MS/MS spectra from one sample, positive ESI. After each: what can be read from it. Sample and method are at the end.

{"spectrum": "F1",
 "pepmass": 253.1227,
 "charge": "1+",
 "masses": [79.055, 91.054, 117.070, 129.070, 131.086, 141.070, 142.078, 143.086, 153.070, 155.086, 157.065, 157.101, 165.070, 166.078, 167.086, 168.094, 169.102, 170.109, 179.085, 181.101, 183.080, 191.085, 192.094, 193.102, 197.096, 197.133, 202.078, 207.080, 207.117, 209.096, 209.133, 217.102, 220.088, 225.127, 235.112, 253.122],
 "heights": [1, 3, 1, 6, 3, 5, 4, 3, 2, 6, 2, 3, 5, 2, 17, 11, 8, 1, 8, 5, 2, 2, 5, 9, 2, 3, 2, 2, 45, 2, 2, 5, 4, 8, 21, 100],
 "assignment": ["", "C7H7+", "", "C10H9+", "C10H11+", "C11H9+", "", "C11H11+", "C12H9+", "C12H11+ (loss of C5H6O2)", "C11H9O+ (loss of C6H8O)", "C12H13+ (loss of C5H4O2)", "C13H9+ (loss of C4H8O2)", "", "C13H11+ (loss of C4H6O2)", "C13H12+•", "C13H13+ (loss of C4H4O2)", "", "C14H11+ (loss of C3H6O2)", "C14H13+ (loss of C3H4O2)", "C13H11O+ (loss of C4H6O)", "C15H11+ (loss of C2H6O2)", "C15H12+•", "C15H13+ (loss of C2H4O2)", "C14H13O+ (loss of C3H4O)", "C15H17+ (loss of C2O2)", "", "C15H11O+ (loss of C2H6O)", "C16H15+ (loss of CH2O2)", "C15H13O+ (loss of C2H4O)", "C16H17+ (loss of CO2)", "C17H13+ (loss of 2 H2O)", "", "C16H17O+ (loss of CO)", "C17H15O+ (loss of H2O)", "C17H17O2+ (precursor)"]}
Assignment: Ion formula C17H17O2+; adduct and structure open. Elutes at 4.3 min.

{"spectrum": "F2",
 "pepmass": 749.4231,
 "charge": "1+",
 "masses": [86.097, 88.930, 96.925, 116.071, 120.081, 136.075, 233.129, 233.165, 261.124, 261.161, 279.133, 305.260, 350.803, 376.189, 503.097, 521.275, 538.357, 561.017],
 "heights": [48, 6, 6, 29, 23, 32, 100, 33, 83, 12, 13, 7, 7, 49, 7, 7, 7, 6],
 "assignment": ["C5H12N+", "", "", "C5H10NO2+", "C8H10N+", "C8H10NO+", "C13H17N2O2+", "C14H21N2O+", "C14H17N2O3+", "C15H21N2O2+", "C12H17N5O3+•", "C19H33N2O+", "", "", "", "C29H37N4O5+", "", ""]}
Assignment: C40H57N6O8+; most likely C40H56N6O8 as [M+H]+. No structure assigned. Likely class: Polypeptides. Elutes at 3.1 min.

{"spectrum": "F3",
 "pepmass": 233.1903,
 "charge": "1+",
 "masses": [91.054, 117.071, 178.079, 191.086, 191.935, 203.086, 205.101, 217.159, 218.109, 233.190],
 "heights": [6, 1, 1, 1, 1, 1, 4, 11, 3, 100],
 "assignment": ["C7H7+", "C9H9+", "", "", "", "", "", "C15H21O+ (loss of CH4)", "", "C16H25O+ (precursor)"]}
Assignment: Ion formula C16H25O+; adduct and structure open. Elutes at 5.4 min.

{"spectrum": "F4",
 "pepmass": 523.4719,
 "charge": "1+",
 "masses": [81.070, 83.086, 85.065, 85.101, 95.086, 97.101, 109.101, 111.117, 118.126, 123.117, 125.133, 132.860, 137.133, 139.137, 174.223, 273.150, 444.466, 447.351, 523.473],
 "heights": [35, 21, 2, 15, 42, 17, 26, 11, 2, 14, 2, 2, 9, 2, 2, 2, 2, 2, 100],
 "assignment": ["C6H9+", "C6H11+", "C5H9O+", "C6H13+", "C7H11+", "C7H13+", "C8H13+", "C8H15+", "", "C9H15+", "C9H17+", "", "C10H17+", "", "", "", "", "", "C33H63O4+ (precursor)"]}
Assignment: Tentative composition C33H63O4+. Elutes at 5.4 min.

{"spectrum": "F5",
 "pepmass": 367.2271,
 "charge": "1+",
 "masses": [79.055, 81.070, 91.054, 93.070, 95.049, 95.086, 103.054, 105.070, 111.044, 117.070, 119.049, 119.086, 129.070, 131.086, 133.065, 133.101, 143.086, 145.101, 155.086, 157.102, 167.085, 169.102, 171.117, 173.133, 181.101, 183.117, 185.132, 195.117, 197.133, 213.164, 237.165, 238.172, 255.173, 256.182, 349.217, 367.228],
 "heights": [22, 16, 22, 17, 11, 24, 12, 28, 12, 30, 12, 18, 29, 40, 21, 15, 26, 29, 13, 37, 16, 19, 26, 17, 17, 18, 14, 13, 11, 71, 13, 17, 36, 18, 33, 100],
 "assignment": ["C6H7+", "C6H9+", "C7H7+", "C7H9+", "C6H7O+", "C7H11+", "C8H7+", "C8H9+", "C6H7O2+", "C9H9+", "C8H7O+", "C9H11+", "C10H9+", "C10H11+", "C9H9O+", "C10H13+", "C11H11+", "C11H13+", "C12H11+", "C12H13+", "C13H11+", "C13H13+", "C13H15+", "C13H17+", "C14H13+", "C14H15+", "C14H17+", "C15H15+", "C15H17+", "C16H21+", "C18H21+", "C18H22+•", "", "C18H24O+•", "C24H29O2+ (loss of H2O)", "C24H31O3+ (precursor)"]}
Assignment: Ion formula C24H31O3+; adduct and structure open. Elutes at 4.3 min.

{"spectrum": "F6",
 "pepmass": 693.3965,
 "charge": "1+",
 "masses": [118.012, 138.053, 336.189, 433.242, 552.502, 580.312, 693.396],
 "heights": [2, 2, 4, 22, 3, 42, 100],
 "assignment": ["", "C5H9NNaO2+", "", "", "", "", "C35H54N6NaO7+ (precursor)"]}
Assignment: C35H54N6NaO7+; most likely C35H54N6O7 as [M+Na]+. No structure assigned. Likely class: Polypeptides. Elutes at 3.1 min.
Structure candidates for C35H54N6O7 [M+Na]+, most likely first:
  CC(C)CC(NC(=O)C(Cc1ccccc1)NC(=O)C1CCCN1C(=O)C1CCCN1C(=O)C(NC(=O)C(N)C(C)C)C(C)C)C(=O)O: 0.45
  CCC(C)C(NC(=O)C(Cc1ccccc1)NC(=O)C1CCCN1C(=O)C1CCCN1C(=O)C(NC(=O)C(N)C(C)C)C(C)C)C(=O)O (in silico): 0.05
  something else: 0.50

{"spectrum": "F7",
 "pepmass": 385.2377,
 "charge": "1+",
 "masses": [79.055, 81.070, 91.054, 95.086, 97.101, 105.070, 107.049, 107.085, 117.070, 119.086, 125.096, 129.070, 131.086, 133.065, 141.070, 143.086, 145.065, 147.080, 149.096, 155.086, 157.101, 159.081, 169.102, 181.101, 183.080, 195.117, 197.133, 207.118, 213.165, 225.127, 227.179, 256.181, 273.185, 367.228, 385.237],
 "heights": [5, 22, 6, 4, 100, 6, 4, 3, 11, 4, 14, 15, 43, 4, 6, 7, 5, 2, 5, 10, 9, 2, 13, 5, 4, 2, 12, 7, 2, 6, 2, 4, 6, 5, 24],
 "assignment": ["C6H7+", "C6H9+", "C7H7+", "", "C7H13+", "C8H9+", "", "", "C9H9+", "", "C8H13O+", "C10H9+", "C10H11+", "", "C11H9+", "C11H11+", "C10H9O+", "", "C10H13O+", "C12H11+", "C12H13+", "", "C13H13+", "C14H13+", "", "", "C15H17+", "C16H15+", "", "C16H17O+", "", "", "C18H25O2+", "C24H31O3+ (loss of H2O)", "C24H33O4+ (precursor)"]}
Assignment: Ion formula C24H33O4+; adduct and structure open. Elutes at 4.3 min.

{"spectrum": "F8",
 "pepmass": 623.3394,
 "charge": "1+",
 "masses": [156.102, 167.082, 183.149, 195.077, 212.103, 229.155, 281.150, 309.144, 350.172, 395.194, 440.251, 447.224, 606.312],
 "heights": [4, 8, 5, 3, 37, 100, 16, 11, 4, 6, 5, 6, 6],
 "assignment": ["", "C8H11N2O2+", "C10H19N2O+", "", "C9H14N3O3+", "C11H21N2O3+", "C14H21N2O4+", "C15H21N2O5+", "", "C18H27N4O6+", "C20H34N5O6+", "C22H31N4O6+", "C29H44N5O9+ (loss of NH3)"]}
Assignment: C29H47N6O9+; most likely C29H46N6O9 as [M+H]+. No structure assigned. Elutes at 3.2 min.

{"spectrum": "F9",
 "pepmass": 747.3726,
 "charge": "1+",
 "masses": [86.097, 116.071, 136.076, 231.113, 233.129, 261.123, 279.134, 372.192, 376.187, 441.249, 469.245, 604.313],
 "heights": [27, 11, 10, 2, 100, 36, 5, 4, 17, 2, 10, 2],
 "assignment": ["C5H12N+", "C5H10NO2+", "C8H10NO+", "", "C13H17N2O2+", "C14H17N2O3+", "C14H19N2O4+", "C20H26N3O4+", "C19H26N3O5+", "", "", ""]}
Assignment: C39H51N6O9+; most likely C39H50N6O9 as [M+H]+. No structure assigned. Likely class: Polypeptides. Elutes at 3.3 min.
Structure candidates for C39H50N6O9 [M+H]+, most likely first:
  CC(C)CC(NC(=O)C(Cc1ccccc1)NC(=O)C1CCC(=O)N1)C(=O)N1CCCC1C(=O)NC(Cc1ccc(O)cc1)C(=O)N1CCCC1C(=O)O (in silico): 0.18
  something else: 0.82

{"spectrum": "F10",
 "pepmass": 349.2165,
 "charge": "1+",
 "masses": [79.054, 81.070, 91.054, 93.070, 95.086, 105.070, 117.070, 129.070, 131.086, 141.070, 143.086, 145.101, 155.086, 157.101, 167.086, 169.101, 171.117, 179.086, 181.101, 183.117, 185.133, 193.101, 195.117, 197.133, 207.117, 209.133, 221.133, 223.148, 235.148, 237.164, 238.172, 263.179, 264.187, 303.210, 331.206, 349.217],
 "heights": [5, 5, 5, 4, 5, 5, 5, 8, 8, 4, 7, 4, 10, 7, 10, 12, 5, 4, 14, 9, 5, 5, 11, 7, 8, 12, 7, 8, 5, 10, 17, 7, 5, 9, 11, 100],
 "assignment": ["C6H7+", "C6H9+", "C7H7+", "C7H9+", "C7H11+", "C8H9+", "C9H9+", "C10H9+", "C10H11+", "C11H9+", "C11H11+", "C11H13+", "C12H11+", "C12H13+", "C13H11+", "C13H13+", "C13H15+", "C14H11+", "C14H13+", "C14H15+", "C14H17+", "C15H13+", "C15H15+", "C15H17+", "C16H15+", "C16H17+", "C17H17+", "C17H19+", "C18H19+", "C18H21+", "C18H22+•", "C20H23+ (loss of C4H6O2)", "C20H24+•", "C23H27+ (loss of CH2O2)", "C24H27O+ (loss of H2O)", "C24H29O2+ (precursor)"]}
Assignment: Ion formula C24H29O2+; adduct and structure open. Elutes at 4.3 min.

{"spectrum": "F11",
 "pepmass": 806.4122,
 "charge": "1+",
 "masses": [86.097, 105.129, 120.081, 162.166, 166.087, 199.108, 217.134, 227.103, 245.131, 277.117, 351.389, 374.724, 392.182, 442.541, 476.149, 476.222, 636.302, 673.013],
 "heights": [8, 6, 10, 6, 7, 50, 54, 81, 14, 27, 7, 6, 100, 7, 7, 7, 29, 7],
 "assignment": ["C5H12N+", "", "C8H10N+", "", "C9H12NO2+", "C9H15N2O3+", "C13H17N2O+", "", "", "", "", "", "", "", "", "C32H30NO3+", "", ""]}
Assignment: C41H56N7O10+; most likely C41H55N7O10 as [M+H]+. No structure assigned. Likely class: Carboxylic acids and derivatives. Elutes at 3.1 min.

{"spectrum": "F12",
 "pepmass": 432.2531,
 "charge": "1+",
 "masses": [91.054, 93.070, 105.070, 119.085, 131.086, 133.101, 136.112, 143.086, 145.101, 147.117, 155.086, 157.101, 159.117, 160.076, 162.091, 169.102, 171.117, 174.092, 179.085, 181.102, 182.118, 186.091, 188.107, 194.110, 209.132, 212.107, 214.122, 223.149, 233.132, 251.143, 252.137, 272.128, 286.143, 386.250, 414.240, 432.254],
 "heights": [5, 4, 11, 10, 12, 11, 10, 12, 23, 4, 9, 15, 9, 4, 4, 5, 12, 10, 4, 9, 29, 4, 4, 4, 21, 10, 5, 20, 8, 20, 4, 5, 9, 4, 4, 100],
 "assignment": ["C7H7+", "C7H9+", "C8H9+", "C9H11+", "C10H11+", "C10H13+", "C9H14N+", "C11H11+", "C11H13+", "C11H15+", "C12H11+", "C12H13+", "C12H15+", "C10H10NO+", "C10H12NO+", "C13H13+", "C13H15+", "C11H12NO+", "C14H11+", "C14H13+", "C10H16NO2+", "C12H12NO+", "C12H14NO+", "C15H14+•", "C16H17+", "C14H14NO+", "C14H16NO+", "C17H19+", "C18H17+", "C18H19O+", "", "C16H18NO3+", "C17H20NO3+", "C27H32NO+ (loss of CH2O2)", "", "C28H34NO3+ (precursor)"]}
Assignment: Ion formula C28H34NO3+; adduct and structure open. Elutes at 4.7 min.

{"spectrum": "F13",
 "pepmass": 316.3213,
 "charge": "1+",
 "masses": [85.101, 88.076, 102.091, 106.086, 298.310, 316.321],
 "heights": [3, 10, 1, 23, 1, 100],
 "assignment": ["C6H13+", "", "", "", "", "C19H42NO2+ (precursor)"]}
Assignment: Ion formula C19H42NO2+; adduct and structure open. Elutes at 4.9 min.

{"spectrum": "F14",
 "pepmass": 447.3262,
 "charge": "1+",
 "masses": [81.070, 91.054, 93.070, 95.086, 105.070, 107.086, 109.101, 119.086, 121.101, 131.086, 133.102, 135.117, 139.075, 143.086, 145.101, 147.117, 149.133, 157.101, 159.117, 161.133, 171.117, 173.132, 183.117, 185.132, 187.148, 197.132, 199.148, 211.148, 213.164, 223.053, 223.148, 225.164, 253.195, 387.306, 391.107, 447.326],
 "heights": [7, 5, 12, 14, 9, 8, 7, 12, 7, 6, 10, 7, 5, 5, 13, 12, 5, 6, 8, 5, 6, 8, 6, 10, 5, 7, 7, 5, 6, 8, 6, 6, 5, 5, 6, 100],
 "assignment": ["C6H9+", "C7H7+", "C7H9+", "C7H11+", "C8H9+", "C8H11+", "C8H13+", "C9H11+", "C9H13+", "C10H11+", "C10H13+", "C10H15+", "C8H11O2+", "C11H11+", "C11H13+", "C11H15+", "C11H17+", "C12H13+", "C12H15+", "C12H17+", "C13H15+", "C13H17+", "C14H15+", "C14H17+", "C14H19+", "C15H17+", "C15H19+", "C16H19+", "C16H21+", "", "C17H19+", "C17H21+", "C19H25+", "C29H39+ (loss of C2H4O2)", "", "C31H43O2+ (precursor)"]}
Assignment: The ion is best explained as C31H43O2+. Elutes at 5.4 min.

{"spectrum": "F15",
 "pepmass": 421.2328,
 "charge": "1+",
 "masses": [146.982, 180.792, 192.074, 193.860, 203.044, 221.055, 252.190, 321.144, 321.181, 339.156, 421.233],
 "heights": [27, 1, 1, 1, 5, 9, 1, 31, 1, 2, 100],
 "assignment": ["C2H5NaO4P+", "", "", "", "C6H13NaO4P+", "C6H15NaO5P+", "", "C12H27NaO6P+", "C13H31NaO5P+", "", "C18H39NaO7P+ (precursor)"]}
Assignment: C18H39NaO7P+; most likely C18H39O7P as [M+Na]+. No structure assigned. Likely class: Organic phosphoric acids and derivatives. Elutes at 5.3 min.
Structure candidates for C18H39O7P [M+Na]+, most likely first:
  Tri(butoxyethyl)phosphate, CCCCOCCOP(=O)(OCCOCCCC)OCCOCCCC: 0.17
  something else: 0.83

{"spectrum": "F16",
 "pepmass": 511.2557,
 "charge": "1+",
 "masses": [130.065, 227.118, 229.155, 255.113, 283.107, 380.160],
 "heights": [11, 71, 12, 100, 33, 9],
 "assignment": ["C9H8N+", "C14H15N2O+", "C11H21N2O3+", "C15H15N2O2+", "C16H15N2O3+", "C21H22N3O4+"]}
Assignment: C27H35N4O6+; most likely C27H34N4O6 as [M+H]+. No structure assigned. Elutes at 3.4 min.

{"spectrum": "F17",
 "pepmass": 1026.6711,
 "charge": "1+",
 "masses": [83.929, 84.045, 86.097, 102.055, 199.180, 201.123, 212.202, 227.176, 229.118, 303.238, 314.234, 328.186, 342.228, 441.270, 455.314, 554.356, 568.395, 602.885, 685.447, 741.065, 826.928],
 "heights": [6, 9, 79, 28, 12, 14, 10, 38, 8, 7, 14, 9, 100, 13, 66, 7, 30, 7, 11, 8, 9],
 "assignment": ["", "C4H6NO+", "C5H12N+", "C4H8NO2+", "C11H23N2O+", "C9H17N2O3+", "C13H26NO+", "C12H23N2O2+", "", "", "", "", "", "", "", "", "", "", "C32H65N2O13+", "", ""]}
Assignment: Ion formula C51H92N7O14+; adduct and structure open. Likely class: Carboxylic acids and derivatives. Elutes at 5.4 min.

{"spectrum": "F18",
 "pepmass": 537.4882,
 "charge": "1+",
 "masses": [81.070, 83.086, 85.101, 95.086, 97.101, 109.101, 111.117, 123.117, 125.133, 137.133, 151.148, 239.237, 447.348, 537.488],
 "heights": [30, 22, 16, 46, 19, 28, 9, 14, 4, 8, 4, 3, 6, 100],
 "assignment": ["C6H9+", "C6H11+", "C6H13+", "C7H11+", "C7H13+", "C8H13+", "C8H15+", "C9H15+", "C9H17+", "C10H17+", "C11H19+", "C16H31O+", "", "C34H65O4+ (precursor)"]}
Assignment: Level 4: C34H65O4+. Elutes at 5.4 min.

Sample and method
Species: Bacillus subtilis
Instrument: Q Exactive
Medium: LB
Data set: Bacilus subtilis fungus interaction II
